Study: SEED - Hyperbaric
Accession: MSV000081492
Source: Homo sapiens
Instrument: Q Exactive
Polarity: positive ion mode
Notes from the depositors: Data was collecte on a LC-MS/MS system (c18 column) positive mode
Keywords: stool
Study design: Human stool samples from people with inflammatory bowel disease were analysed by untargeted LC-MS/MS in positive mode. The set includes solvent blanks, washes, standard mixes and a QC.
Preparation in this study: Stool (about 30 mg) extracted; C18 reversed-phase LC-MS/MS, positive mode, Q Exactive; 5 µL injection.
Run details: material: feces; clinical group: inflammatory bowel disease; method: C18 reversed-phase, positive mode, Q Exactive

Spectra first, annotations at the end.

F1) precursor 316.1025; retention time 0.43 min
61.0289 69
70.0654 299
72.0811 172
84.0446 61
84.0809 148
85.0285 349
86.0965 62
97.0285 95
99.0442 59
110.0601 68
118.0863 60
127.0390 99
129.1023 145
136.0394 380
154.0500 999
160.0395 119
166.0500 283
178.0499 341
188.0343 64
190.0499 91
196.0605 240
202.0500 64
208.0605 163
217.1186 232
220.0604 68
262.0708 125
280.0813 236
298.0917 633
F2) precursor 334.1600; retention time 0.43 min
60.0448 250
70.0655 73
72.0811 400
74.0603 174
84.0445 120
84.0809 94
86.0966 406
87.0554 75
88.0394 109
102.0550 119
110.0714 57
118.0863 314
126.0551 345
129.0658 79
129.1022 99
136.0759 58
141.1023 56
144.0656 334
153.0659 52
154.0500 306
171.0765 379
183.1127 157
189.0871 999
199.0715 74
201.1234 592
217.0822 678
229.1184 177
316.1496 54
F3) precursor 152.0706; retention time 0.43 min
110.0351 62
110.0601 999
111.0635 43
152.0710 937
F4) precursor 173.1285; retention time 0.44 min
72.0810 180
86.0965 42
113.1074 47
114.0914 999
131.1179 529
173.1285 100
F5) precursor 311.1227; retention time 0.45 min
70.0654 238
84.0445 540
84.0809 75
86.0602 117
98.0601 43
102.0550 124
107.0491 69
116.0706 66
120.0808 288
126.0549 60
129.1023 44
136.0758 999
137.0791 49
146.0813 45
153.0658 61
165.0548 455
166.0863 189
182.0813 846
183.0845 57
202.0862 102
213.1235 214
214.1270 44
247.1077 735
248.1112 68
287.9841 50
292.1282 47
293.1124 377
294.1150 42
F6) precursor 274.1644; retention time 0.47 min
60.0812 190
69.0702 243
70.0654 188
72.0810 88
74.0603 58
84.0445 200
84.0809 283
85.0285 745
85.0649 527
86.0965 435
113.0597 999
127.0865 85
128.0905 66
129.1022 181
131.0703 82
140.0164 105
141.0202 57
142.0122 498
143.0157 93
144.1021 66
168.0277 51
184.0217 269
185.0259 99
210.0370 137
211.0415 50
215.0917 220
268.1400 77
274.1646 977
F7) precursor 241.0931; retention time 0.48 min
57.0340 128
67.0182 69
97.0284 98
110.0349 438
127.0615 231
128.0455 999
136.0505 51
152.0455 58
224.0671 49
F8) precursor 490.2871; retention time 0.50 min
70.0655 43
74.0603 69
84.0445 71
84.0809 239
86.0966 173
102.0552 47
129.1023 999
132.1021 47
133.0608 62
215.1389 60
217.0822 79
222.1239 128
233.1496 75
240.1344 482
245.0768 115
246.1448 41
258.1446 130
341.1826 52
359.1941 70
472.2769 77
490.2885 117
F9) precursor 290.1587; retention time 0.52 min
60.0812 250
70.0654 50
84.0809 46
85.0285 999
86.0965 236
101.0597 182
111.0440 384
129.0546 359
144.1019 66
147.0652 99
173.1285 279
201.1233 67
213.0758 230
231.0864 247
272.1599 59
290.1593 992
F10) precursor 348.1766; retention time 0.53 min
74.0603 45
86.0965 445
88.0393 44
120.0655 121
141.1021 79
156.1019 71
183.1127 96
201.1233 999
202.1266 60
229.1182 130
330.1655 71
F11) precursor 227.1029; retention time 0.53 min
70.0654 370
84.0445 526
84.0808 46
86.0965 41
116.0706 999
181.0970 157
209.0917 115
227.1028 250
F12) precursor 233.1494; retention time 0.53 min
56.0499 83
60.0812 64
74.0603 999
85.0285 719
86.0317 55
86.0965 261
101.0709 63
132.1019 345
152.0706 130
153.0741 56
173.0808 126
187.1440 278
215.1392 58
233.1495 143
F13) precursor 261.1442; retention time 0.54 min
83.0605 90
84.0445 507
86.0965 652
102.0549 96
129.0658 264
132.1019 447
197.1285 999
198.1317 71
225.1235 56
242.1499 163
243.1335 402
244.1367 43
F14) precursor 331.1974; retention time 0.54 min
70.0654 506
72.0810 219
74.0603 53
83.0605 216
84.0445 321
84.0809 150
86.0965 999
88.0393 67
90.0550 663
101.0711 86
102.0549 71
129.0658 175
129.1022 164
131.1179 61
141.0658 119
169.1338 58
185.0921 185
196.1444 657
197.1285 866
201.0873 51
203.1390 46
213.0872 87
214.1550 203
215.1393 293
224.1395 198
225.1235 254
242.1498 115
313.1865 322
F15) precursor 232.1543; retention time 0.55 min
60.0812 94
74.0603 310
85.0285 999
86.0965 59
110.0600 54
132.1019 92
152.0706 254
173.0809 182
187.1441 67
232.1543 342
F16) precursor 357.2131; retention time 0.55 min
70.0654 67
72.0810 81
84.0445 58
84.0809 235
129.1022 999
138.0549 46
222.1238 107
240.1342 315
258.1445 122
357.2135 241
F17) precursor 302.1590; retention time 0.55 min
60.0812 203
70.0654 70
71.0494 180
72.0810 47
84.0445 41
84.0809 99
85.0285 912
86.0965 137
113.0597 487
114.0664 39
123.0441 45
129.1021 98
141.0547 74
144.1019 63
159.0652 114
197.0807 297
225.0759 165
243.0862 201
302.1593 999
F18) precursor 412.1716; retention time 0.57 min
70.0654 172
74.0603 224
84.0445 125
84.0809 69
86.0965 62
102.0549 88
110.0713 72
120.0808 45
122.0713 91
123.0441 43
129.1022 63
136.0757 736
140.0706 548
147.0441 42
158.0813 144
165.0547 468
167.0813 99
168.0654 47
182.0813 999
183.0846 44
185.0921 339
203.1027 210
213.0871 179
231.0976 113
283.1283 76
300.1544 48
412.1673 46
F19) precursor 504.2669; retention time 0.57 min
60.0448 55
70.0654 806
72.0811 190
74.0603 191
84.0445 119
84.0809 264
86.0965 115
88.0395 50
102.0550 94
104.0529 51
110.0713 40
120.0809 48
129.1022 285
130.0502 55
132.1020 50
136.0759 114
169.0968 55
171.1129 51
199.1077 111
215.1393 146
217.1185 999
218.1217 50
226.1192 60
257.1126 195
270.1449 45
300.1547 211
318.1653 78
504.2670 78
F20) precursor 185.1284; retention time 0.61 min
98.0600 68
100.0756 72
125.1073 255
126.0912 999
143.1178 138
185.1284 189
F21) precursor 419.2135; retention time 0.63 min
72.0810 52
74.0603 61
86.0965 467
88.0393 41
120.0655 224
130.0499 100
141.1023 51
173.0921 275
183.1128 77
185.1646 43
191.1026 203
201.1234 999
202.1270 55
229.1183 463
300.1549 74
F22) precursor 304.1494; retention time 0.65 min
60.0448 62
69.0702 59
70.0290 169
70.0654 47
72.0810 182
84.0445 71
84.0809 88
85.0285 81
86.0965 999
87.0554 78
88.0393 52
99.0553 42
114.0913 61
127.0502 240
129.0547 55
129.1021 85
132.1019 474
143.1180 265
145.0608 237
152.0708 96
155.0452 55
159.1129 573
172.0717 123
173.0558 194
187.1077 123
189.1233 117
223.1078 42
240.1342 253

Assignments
F1 (316.1025): C13H18NO8+; most likely C13H17NO8 as [M+H]+. No structure assigned.
Fragment ions: 61.0289: C2H5O2+ | 70.0654: C4H8N+ | 72.0811: C4H10N+ | 84.0446: C4H6NO+ | 84.0809: C5H10N+ | 85.0285: C4H5O2+ | 86.0965: C5H12N+ | 97.0285: C5H5O2+ | 99.0442: C5H7O2+ | 110.0601: C6H8NO+ | 118.0863: C5H12NO2+ | 127.0390: C6H7O3+ | 136.0394: C7H6NO2+ | 154.0500: C7H8NO3+ | 160.0395: C9H6NO2+ | 166.0500: C8H8NO3+ | 178.0499: C9H8NO3+ | 188.0343: C10H6NO3+ | 190.0499: C10H8NO3+ | 196.0605: C9H10NO4+ | 202.0500: C11H8NO3+ | 208.0605: C10H10NO4+ | 220.0604: C11H10NO4+ (C2H8O4 lost) | 262.0708: C13H12NO5+ (3 H2O lost) | 280.0813: C13H14NO6+ (2 H2O lost) | 298.0917: C13H16NO7+ (H2O lost)
Candidates for C13H17NO8 [M+H]+, with the chance of each: 11% O=C(O)c1cc(NC2OC(CO)C(O)C(O)C2O)ccc1O | 6% O=C(O)c1ccc(O)c(NC2OC(CO)C(O)C(O)C2O)c1 (in silico) | 3% O=C(O)c1ccc(NC2OC(CO)C(O)C(O)C2O)cc1O | 3% O=C(O)c1cccc(NOC2OC(CO)C(O)C(O)C2O)c1 | 77% something else
F2 (334.1600): C13H24N3O7+; most likely C13H23N3O7 as [M+H]+. No structure assigned.
Fragment ions: 60.0448: C2H6NO+ | 70.0655: C4H8N+ | 72.0811: C4H10N+ | 74.0603: C3H8NO+ | 84.0445: C4H6NO+ | 84.0809: C5H10N+ | 86.0966: C5H12N+ | 87.0554: C3H7N2O+ | 88.0394: C3H6NO2+ | 102.0550: C4H8NO2+ | 110.0714: C5H8N3+ | 118.0863: C5H12NO2+ | 126.0551: C6H8NO2+ | 129.0658: C5H9N2O2+ | 129.1022: C6H13N2O+ | 136.0759: C8H10NO+ | 141.1023: C7H13N2O+ | 144.0656: C6H10NO3+ | 153.0659: C7H9N2O2+ | 154.0500: C7H8NO3+ | 171.0765: C7H11N2O3+ | 183.1127: C9H15N2O2+ | 189.0871: C7H13N2O4+ | 199.0715: C8H11N2O4+ | 201.1234: C9H17N2O3+ | 217.0822: C8H13N2O5+ | 229.1184: C10H17N2O4+ | 316.1496: C13H22N3O6+ (H2O lost)
F3 (152.0706): Ion formula C8H10NO2+; adduct and structure open.
Fragment ions: 110.0601: C6H8NO+ (C2H2O lost) | 152.0710: C8H10NO2+ precursor
F4 (173.1285): N-(4-acetamidobutyl)acetamide, C8H16N2O2, [M+H]+, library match (level 2). SMILES CC(=O)NCCCCNC(C)=O.
Fragment ions: 72.0810: C4H10N+ | 86.0965: C5H12N+ (C3H5NO2 lost) | 113.1074: C6H13N2+ (C2H4O2 lost) | 114.0914: C6H12NO+ (C2H5NO lost) | 131.1179: C6H15N2O+ (C2H2O lost) | 173.1285: C8H17N2O2+ precursor
F5 (311.1227): [M+H]+ of alpha-Glutamyl-Tyrosine (C14H18N2O6); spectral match. NC(CCC(=O)O)C(O)=NC(Cc1ccc(O)cc1)C(=O)O.
Fragment ions: 84.0445: C4H6NO+ | 84.0809: C5H10N+ | 102.0550: C4H8NO2+ | 107.0491: C7H7O+ hydroxybenzyl | 116.0706: C5H10NO2+ | 120.0808: C8H10N+ phenylalanine immonium | 129.1023: C6H13N2O+ | 136.0758: C8H10NO+ tyrosine immonium | 153.0658: C7H9N2O2+ | 165.0548: C9H9O3+ | 166.0863: C9H12NO2+ | 182.0813: C9H12NO3+ | 202.0862: C12H12NO2+ | 213.1235: C10H17N2O3+ (C4H2O3 lost) | 247.1077: C13H15N2O3+ (CH2O2 + H2O lost) | 293.1124: C14H17N2O5+ (H2O lost)
F6 (274.1644): Level 3: CAR 6:1;O | C13H23NO5 | [M+H]+.
Fragment ions: 60.0812: C3H10N+ | 69.0702: C5H9+ | 70.0654: C4H8N+ | 72.0810: C4H10N+ | 74.0603: C3H8NO+ | 84.0445: C4H6NO+ | 84.0809: C5H10N+ | 85.0285: C4H5O2+ | 85.0649: C5H9O+ | 86.0965: C5H12N+ | 113.0597: C6H9O2+ | 131.0703: C6H11O3+ | 144.1021: C7H14NO2+ | 215.0917: C10H15O5+ (C3H9N lost) | 274.1646: C13H24NO5+ precursor
F7 (241.0931): Ion formula C9H13N4O4+; adduct and structure open. Confidence 1.00.
Fragment ions: 57.0340: C3H5O+ | 67.0182: C4H3O+ | 97.0284: C5H5O2+ | 110.0349: C4H4N3O+ | 127.0615: C4H7N4O+ | 128.0455: C4H6N3O2+ | 136.0505: C6H6N3O+ | 152.0455: C6H6N3O2+ (C3H7NO2 lost) | 224.0671: C9H10N3O4+ (NH3 lost)
F8 (490.2871): C21H40N5O8+; most likely C21H39N5O8 as [M+H]+. No structure assigned. Confidence 0.96.
Fragment ions: 70.0655: C4H8N+ | 74.0603: C3H8NO+ | 84.0445: C4H6NO+ | 84.0809: C5H10N+ | 86.0966: C5H12N+ | 102.0552: C4H8NO2+ | 129.1023: C6H13N2O+ | 132.1021: C6H14NO2+ | 133.0608: C4H9N2O3+ | 215.1389: C10H19N2O3+ | 217.0822: C8H13N2O5+ | 222.1239: C11H16N3O2+ | 233.1496: C10H21N2O4+ | 240.1344: C11H18N3O3+ | 245.0768: C9H13N2O6+ | 246.1448: C10H20N3O4+ | 258.1446: C11H20N3O4+ | 341.1826: C15H25N4O5+ | 472.2769: C21H38N5O7+ (H2O lost) | 490.2885: C21H40N5O8+ precursor
F9 (290.1587): CAR 6:1;O2, C13H23NO6, [M+H]+; acylcarnitine by its class-specific fragments. Only the carbons, unsaturation and extra oxygens of the chain are known.
Fragment ions: 60.0812: C3H10N+ | 70.0654: C4H8N+ | 84.0809: C5H10N+ | 85.0285: C4H5O2+ | 86.0965: C5H12N+ | 101.0597: C5H9O2+ | 111.0440: C6H7O2+ | 129.0546: C6H9O3+ | 144.1019: C7H14NO2+ | 147.0652: C6H11O4+ | 213.0758: C10H13O5+ (C3H11NO lost) | 231.0864: C10H15O6+ (C3H9N lost) | 290.1593: C13H24NO6+ precursor
F10 (348.1766): C14H26N3O7+; most likely C14H25N3O7 as [M+H]+. No structure assigned. Confidence 0.98.
Fragment ions: 74.0603: C3H8NO+ | 86.0965: C5H12N+ | 88.0393: C3H6NO2+ | 120.0655: C4H10NO3+ | 141.1021: C7H13N2O+ | 156.1019: C8H14NO2+ | 183.1127: C9H15N2O2+ | 201.1233: C9H17N2O3+ | 229.1182: C10H17N2O4+ | 330.1655: C14H24N3O6+ (H2O lost)
Candidates for C14H25N3O7 [M+H]+, with the chance of each: 20% Asp-Leu-Thr, CC(C)CC(NC(=O)C(N)CC(=O)O)C(=O)NC(C(=O)O)C(C)O | 13% Asp-Ile-Thr, CCC(C)C(NC(=O)C(N)CC(=O)O)C(=O)NC(C(=O)O)C(C)O | 67% something else
F11 (227.1029): Neutral formula C10H14N2O4 ([M+H]+); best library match PyroGlu-Pro, SMILES O=C1CCC(C(=O)N2CCCC2C(=O)O)N1.
Fragment ions: 70.0654: C4H8N+ pyrrolinium (proline/pyrrolidine immonium) | 84.0445: C4H6NO+ | 84.0808: C5H10N+ | 86.0965: C5H12N+ | 116.0706: C5H10NO2+ | 181.0970: C9H13N2O2+ (CH2O2 lost) | 209.0917: C10H13N2O3+ (H2O lost) | 227.1028: C10H15N2O4+ precursor
F12 (233.1494): C10H21N2O4+; most likely C10H20N2O4 as [M+H]+. No structure assigned.
Fragment ions: 56.0499: C3H6N+ | 60.0812: C3H10N+ | 74.0603: C3H8NO+ | 85.0285: C4H5O2+ | 86.0965: C5H12N+ | 101.0709: C4H9N2O+ | 132.1019: C6H14NO2+ | 152.0706: C8H10NO2+ (C2H11NO2 lost) | 173.0808: C8H13O4+ (C2H8N2 lost) | 187.1440: C9H19N2O2+ (CH2O2 lost) | 215.1392: C10H19N2O3+ (H2O lost) | 233.1495: C10H21N2O4+ precursor
F13 (261.1442): C11H21N2O5+; most likely C11H20N2O5 as [M+H]+. No structure assigned. Confidence 0.99.
Fragment ions: 83.0605: C4H7N2+ | 84.0445: C4H6NO+ | 86.0965: C5H12N+ | 102.0549: C4H8NO2+ | 129.0658: C5H9N2O2+ | 132.1019: C6H14NO2+ | 197.1285: C10H17N2O2+ (CH2O2 + H2O lost) | 225.1235: C11H17N2O3+ (2 H2O lost) | 243.1335: C11H19N2O4+ (H2O lost)
Candidates for C11H20N2O5 [M+H]+, with the chance of each: 43% glutamylisoleucine, CCC(C)C(NC(=O)C(N)CCC(=O)O)C(=O)O | 3% Glu-Leu, CC(C)CC(NC(=O)C(N)CCC(=O)O)C(=O)O | 3% gamma-Glu-Ile, CCC(C)C(NC(=O)CCC(N)C(=O)O)C(=O)O | 51% something else
F14 (331.1974): C14H27N4O5+; most likely C14H26N4O5 as [M+H]+. No structure assigned. Confidence 0.97.
Fragment ions: 70.0654: C4H8N+ | 72.0810: C4H10N+ | 74.0603: C3H8NO+ | 83.0605: C4H7N2+ | 84.0445: C4H6NO+ | 84.0809: C5H10N+ | 86.0965: C5H12N+ | 88.0393: C3H6NO2+ | 90.0550: C3H8NO2+ | 101.0711: C4H9N2O+ | 102.0549: C4H8NO2+ | 129.0658: C5H9N2O2+ | 129.1022: C6H13N2O+ | 131.1179: C6H15N2O+ | 141.0658: C6H9N2O2+ | 169.1338: C9H17N2O+ | 185.0921: C8H13N2O3+ | 196.1444: C10H18N3O+ | 197.1285: C10H17N2O2+ | 201.0873: C8H13N2O4+ | 203.1390: C9H19N2O3+ | 213.0872: C9H13N2O4+ | 214.1550: C10H20N3O2+ | 215.1393: C10H19N2O3+ | 224.1395: C11H18N3O2+ | 225.1235: C11H17N2O3+ | 242.1498: C11H20N3O3+ (C3H7NO2 lost) | 313.1865: C14H25N4O4+ (H2O lost)
Candidates for C14H26N4O5 [M+H]+, with the chance of each: 16% Gln-Leu-Ala, CC(C)CC(NC(=O)C(N)CCC(N)=O)C(=O)NC(C)C(=O)O | 6% Gln-Ile-Ala, CCC(C)C(NC(=O)C(N)CCC(N)=O)C(=O)NC(C)C(=O)O | 78% something else
F15 (232.1543): acylcarnitine; CAR 4:0; C11H21NO4; [M+H]+. Branching and the place of the chain on the backbone are not determined.
Fragment ions: 60.0812: C3H10N+ | 74.0603: C3H8NO+ | 85.0285: C4H5O2+ | 86.0965: C5H12N+ | 110.0600: C6H8NO+ | 132.1019: C6H14NO2+ | 152.0706: C8H10NO2+ (C3H12O2 lost) | 173.0809: C8H13O4+ (C3H9N lost) | 232.1543: C11H22NO4+ precursor
F16 (357.2131): Ion formula C16H29N4O5+; adduct and structure open. Confidence 0.97.
Fragment ions: 70.0654: C4H8N+ | 72.0810: C4H10N+ | 84.0445: C4H6NO+ | 84.0809: C5H10N+ | 129.1022: C6H13N2O+ | 138.0549: C7H8NO2+ | 222.1238: C11H16N3O2+ | 240.1342: C11H18N3O3+ | 258.1445: C11H20N3O4+ (C5H9NO lost) | 357.2135: C16H29N4O5+ precursor
Candidates, with the chance of each: 17% Glu-Lys-Val, CC(C)C(NC(=O)C(CCCCN)NC(=O)C(N)CCC(=O)O)C(=O)O as [M+H-H2O]+ | 11% CC(C)C(NC(=O)C(CCCCN)NC(=O)C1CCC(=O)N1)C(=O)O as [M+H]+ (in silico) | 72% something else
F17 (302.1590): Level 3: CAR 7:2;O2 | C14H23NO6 | [M+H]+.
Fragment ions: 60.0812: C3H10N+ | 70.0654: C4H8N+ | 71.0494: C4H7O+ | 72.0810: C4H10N+ | 84.0445: C4H6NO+ | 84.0809: C5H10N+ | 85.0285: C4H5O2+ | 86.0965: C5H12N+ | 113.0597: C6H9O2+ | 123.0441: C7H7O2+ | 141.0547: C7H9O3+ | 144.1019: C7H14NO2+ | 159.0652: C7H11O4+ | 197.0807: C10H13O4+ | 225.0759: C11H13O5+ (C3H11NO lost) | 243.0862: C11H15O6+ (C3H9N lost) | 302.1593: C14H24NO6+ precursor
F18 (412.1716): C18H26N3O8+; most likely C18H25N3O8 as [M+H]+. No structure assigned.
Fragment ions: 70.0654: C4H8N+ | 74.0603: C3H8NO+ | 84.0445: C4H6NO+ | 84.0809: C5H10N+ | 86.0965: C5H12N+ | 102.0549: C4H8NO2+ | 110.0713: C5H8N3+ | 120.0808: C8H10N+ | 122.0713: C6H8N3+ | 123.0441: C7H7O2+ | 129.1022: C6H13N2O+ | 136.0757: C8H10NO+ | 140.0706: C7H10NO2+ | 147.0441: C9H7O2+ | 158.0813: C7H12NO3+ | 165.0547: C9H9O3+ | 167.0813: C8H11N2O2+ | 168.0654: C8H10NO3+ | 182.0813: C9H12NO3+ | 185.0921: C8H13N2O3+ | 203.1027: C8H15N2O4+ | 213.0871: C9H13N2O4+ | 231.0976: C9H15N2O5+ | 283.1283: C13H19N2O5+ | 300.1544: C13H22N3O5+ | 412.1673: C18H26N3O8+ precursor
Candidates for C18H25N3O8 [M+H]+, with the chance of each: 48% Glu-Thr-Tyr, CC(O)C(NC(=O)C(N)CCC(=O)O)C(=O)NC(Cc1ccc(O)cc1)C(=O)O | 52% something else
F19 (504.2669): C21H38N5O9+; most likely C21H37N5O9 as [M+H]+. No structure assigned. Confidence 0.96.
Fragment ions: 60.0448: C2H6NO+ | 70.0654: C4H8N+ | 72.0811: C4H10N+ | 74.0603: C3H8NO+ | 84.0445: C4H6NO+ | 84.0809: C5H10N+ | 86.0965: C5H12N+ | 88.0395: C3H6NO2+ | 102.0550: C4H8NO2+ | 110.0713: C5H8N3+ | 120.0809: C8H10N+ | 129.1022: C6H13N2O+ | 130.0502: C5H8NO3+ | 132.1020: C6H14NO2+ | 136.0759: C8H10NO+ | 169.0968: C8H13N2O2+ | 171.1129: C8H15N2O2+ | 199.1077: C9H15N2O3+ | 215.1393: C10H19N2O3+ | 217.1185: C9H17N2O4+ | 226.1192: C10H16N3O3+ | 257.1126: C11H17N2O5+ | 270.1449: C12H20N3O4+ | 300.1547: C13H22N3O5+ | 318.1653: C13H24N3O6+ | 504.2670: C21H38N5O9+ precursor
Candidates for C21H37N5O9 [M+H]+, with the chance of each: 11% CC(C)C(N)C(=O)NC(CO)C(=O)NC(C(=O)N1CCCC1C(=O)NC(C(=O)O)C(C)O)C(C)O (in silico) | 89% something else
F20 (185.1284): Ion formula C9H17N2O2+; adduct and structure open.
Fragment ions: 98.0600: C5H8NO+ (C4H9NO lost) | 100.0756: C5H10NO+ (C4H7NO lost) | 125.1073: C7H13N2+ (C2H4O2 lost) | 126.0912: C7H12NO+ (C2H5NO lost) | 143.1178: C7H15N2O+ (C2H2O lost) | 185.1284: C9H17N2O2+ precursor
F21 (419.2135): C17H31N4O8+; most likely C17H30N4O8 as [M+H]+. No structure assigned.
Fragment ions: 72.0810: C4H10N+ | 74.0603: C3H8NO+ | 86.0965: C5H12N+ | 88.0393: C3H6NO2+ | 120.0655: C4H10NO3+ | 130.0499: C5H8NO3+ | 141.1023: C7H13N2O+ | 173.0921: C7H13N2O3+ | 183.1128: C9H15N2O2+ | 185.1646: C10H21N2O+ | 191.1026: C7H15N2O4+ | 201.1234: C9H17N2O3+ | 229.1183: C10H17N2O4+ | 300.1549: C13H22N3O5+
F22 (304.1494): C12H22N3O6+; most likely C12H21N3O6 as [M+H]+. No structure assigned.
Fragment ions: 60.0448: C2H6NO+ | 69.0702: C5H9+ | 70.0290: C3H4NO+ | 70.0654: C4H8N+ | 72.0810: C4H10N+ | 84.0445: C4H6NO+ | 84.0809: C5H10N+ | 85.0285: C4H5O2+ | 86.0965: C5H12N+ | 87.0554: C3H7N2O+ | 88.0393: C3H6NO2+ | 99.0553: C4H7N2O+ | 114.0913: C6H12NO+ | 127.0502: C5H7N2O2+ | 129.1021: C6H13N2O+ | 132.1019: C6H14NO2+ | 143.1180: C7H15N2O+ | 145.0608: C5H9N2O3+ | 152.0708: C8H10NO2+ | 155.0452: C6H7N2O3+ | 159.1129: C7H15N2O2+ | 172.0717: C6H10N3O3+ | 173.0558: C6H9N2O4+ | 187.1077: C8H15N2O3+ | 189.1233: C8H17N2O3+ | 223.1078: C11H15N2O3+ (CH7NO3 lost) | 240.1342: C11H18N3O3+ (CH2O2 + H2O lost)
Candidates for C12H21N3O6 [M+H]+, with the chance of each: 12% Asp-Gly-Ile, CCC(C)C(NC(=O)CNC(=O)C(N)CC(=O)O)C(=O)O | 5% Asp-Gly-Leu, CC(C)CC(NC(=O)CNC(=O)C(N)CC(=O)O)C(=O)O | 3% Gly-Asp-Ile, CCC(C)C(NC(=O)C(CC(=O)O)NC(=O)CN)C(=O)O | 80% something else
